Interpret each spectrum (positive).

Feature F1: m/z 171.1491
    55.0545   20
    72.0444   270 C3H6NO+
    83.0855   67 C6H11+
    88.9526   17
    89.0709   550 C3H9N2O+
    90.0743   11
    109.1012   11
    125.0963   11
    130.1591   56
    130.9666   14
    148.0182   20
    148.9769   49
    153.0911   14
    171.1491   1000 precursor
Likely formula C9H18N2O ([M+H]+, ion C9H19N2O+). Estimated probability 0.91. Elutes at 6.5 min.
Candidates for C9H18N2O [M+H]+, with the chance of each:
3-Cyclohexyl-1,1-dimethylurea, CN(C)C(=O)NC1CCCCC1, p=49%
none of these, p=51%

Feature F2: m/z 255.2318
    57.0702   1000 C4H9+
    69.0700   631 C5H9+
    71.0856   689 C5H11+
    81.0699   613 C6H9+
    83.0855   688 C6H11+
    95.0855   775 C7H11+
    97.1013   563 C7H13+
    109.1012   517 C8H13+
    121.1012   429 C9H13+
    135.1168   472 C10H15+
    195.1377   476
    219.2109   582 C16H27+
    237.2211   425 C16H29O+
    255.2308   422 precursor
The ion is C16H31O2+. Class: Fatty Acyls. Estimated probability 1.00. Elutes at 6.3 min.

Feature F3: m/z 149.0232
    65.0388   12 C5H5+
    88.0756   11
    93.0337   12 C6H5O+
    93.0698   26
    105.0335   138 C7H5O+
    105.0699   42
    107.0854   12
    121.0283   142 C7H5O2+
    121.1013   11
    130.0861   25
    131.0491   12
    132.1018   21
    140.0298   33
    149.0234   1000 precursor
The ion is C8H5O3+. Estimated probability 1.00. Elutes at 6.3 min.

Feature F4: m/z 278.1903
    84.0807   52 C5H10N+
    91.0542   217 C7H7+
    105.0699   173 C8H9+
    108.0444   43
    117.0698   165 C9H9+
    124.0869   98
    149.0233   255
    155.0855   42 C12H11+
    156.0113   98
    191.0853   82 C15H11+
    204.0437   247
    218.1088   41 C17H14+•
    233.1323   323 C18H17+
    278.1900   1000 precursor
The ion is C20H24N+. Class: Dibenzocycloheptenes. Estimated probability 1.00. Elutes at 6.5 min.

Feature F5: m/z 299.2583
    57.0702   756 C4H9+
    67.0544   539 C5H7+
    69.0700   792 C5H9+
    71.0856   485 C5H11+
    81.0699   955 C6H9+
    83.0855   900 C6H11+
    95.0857   1000 C7H11+
    97.1013   978 C7H13+
    109.1012   921 C8H13+
    111.1167   576 C8H15+
    123.1168   452 C9H15+
    258.2797   773
    263.2364   513 C18H31O+
    299.2584   735 precursor
The ion is C18H35O3+. Estimated probability 1.00. Elutes at 6.3 min.

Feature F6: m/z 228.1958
    67.0543   262 C5H7+
    69.0700   212 C5H9+
    81.0699   396 C6H9+
    83.0855   457 C6H11+
    95.0855   1000 C7H11+
    97.1012   324 C7H13+
    109.1012   677 C8H13+
    119.9752   246
    133.1010   197 C10H13+
    163.9648   575
    175.1481   776 C13H19+
    186.9808   333
    193.1587   479 C13H21O+
    228.1970   266 precursor
The ion is C13H26NO2+. Estimated probability 0.99. Elutes at 6.4 min.

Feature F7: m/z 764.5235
    57.0702   179 C4H9+
    67.0544   153 C5H7+
    71.0857   122 C5H11+
    79.0543   126 C6H7+
    81.0699   142 C6H9+
    85.1011   122 C6H13+
    91.0542   153 C7H7+
    95.0855   227 C7H11+
    109.1013   132 C8H13+
    119.0856   102 C9H11+
    131.0858   132 C10H11+
    184.0734   283 C5H15NO4P+
    623.5027   1000 C41H67O4+
    624.5063   254
The ion is C43H75NO8P+. Class: Glycerophospholipids. Estimated probability 0.95. Elutes at 6.4 min.

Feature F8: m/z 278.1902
    57.0702   38 C4H9+
    84.0808   63 C5H10N+
    91.0542   226 C7H7+
    105.0699   179 C8H9+
    117.0698   162 C9H9+
    124.0869   118
    149.0233   287
    155.0853   44 C12H11+
    156.0112   119
    191.0853   81 C15H11+
    204.0436   258
    233.1323   348 C18H17+
    234.1358   42
    278.1900   1000 precursor
The ion is C20H24N+. Class: Dibenzocycloheptenes. Estimated probability 1.00. Elutes at 6.3 min.

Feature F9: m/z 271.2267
    57.0702   439 C4H9+
    69.0700   616 C5H9+
    81.0699   649 C6H9+
    83.0855   617 C6H11+
    85.0646   291 C5H9O+
    95.0855   1000 C7H11+
    97.1012   603 C7H13+
    109.1011   676 C8H13+
    111.1166   338 C8H15+
    135.1166   328 C10H15+
    156.0112   896
    217.1952   481 C16H25+
    235.2052   419 C16H27O+
    271.2282   583 precursor
The ion is C16H31O3+. Estimated probability 0.98. Elutes at 6.3 min.

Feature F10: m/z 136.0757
    79.0545   34
    81.0700   80 C6H9+
    91.0542   1000 C7H7+
    92.0575   23
    93.0701   52 C7H9+
    95.0854   54
    107.0729   103 C7H9N+•
    107.0853   21
    108.0810   73 C7H10N+
    109.0649   97 C7H9O+
    109.0758   88
    118.0650   58 C8H8N+
    121.0884   43
    136.0757   622 precursor
The ion is C8H10NO+. Estimated probability 1.00. Elutes at 6.3 min.

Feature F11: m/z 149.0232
    65.0388   23 C5H5+
    67.9351   12
    93.0698   27
    105.0336   140 C7H5O+
    105.0701   35
    107.0853   22
    121.0284   151 C7H5O2+
    121.1015   11
    130.0863   21
    131.0495   14
    132.1021   25
    140.0308   12
    140.9515   13
    149.0235   1000 precursor
The ion is C8H5O3+. Estimated probability 1.00. Elutes at 6.5 min.

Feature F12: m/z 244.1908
    57.0702   55 C4H9+
    69.0701   60 C5H9+
    81.0699   105 C6H9+
    83.0854   84 C6H11+
    95.0856   118 C7H11+
    97.1013   62 C7H13+
    107.0857   55 C8H11+
    109.1014   56 C8H13+
    121.1012   56 C9H13+
    163.1480   136 C12H19+
    180.1747   176 C12H22N+
    181.1588   62 C12H21O+
    226.1800   1000 C13H24NO2+
    227.1836   55
Likely formula C13H25NO3 ([M+H]+, ion C13H26NO3+). Class: Fatty Acyls. Estimated probability 0.97. Elutes at 6.3 min.
Candidates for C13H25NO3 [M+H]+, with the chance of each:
13-amino-13-oxotridecanoic acid, NC(=O)CCCCCCCCCCCC(=O)O (in silico), p=21%
none of these, p=79%

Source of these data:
Acquired on: Q Exactive
This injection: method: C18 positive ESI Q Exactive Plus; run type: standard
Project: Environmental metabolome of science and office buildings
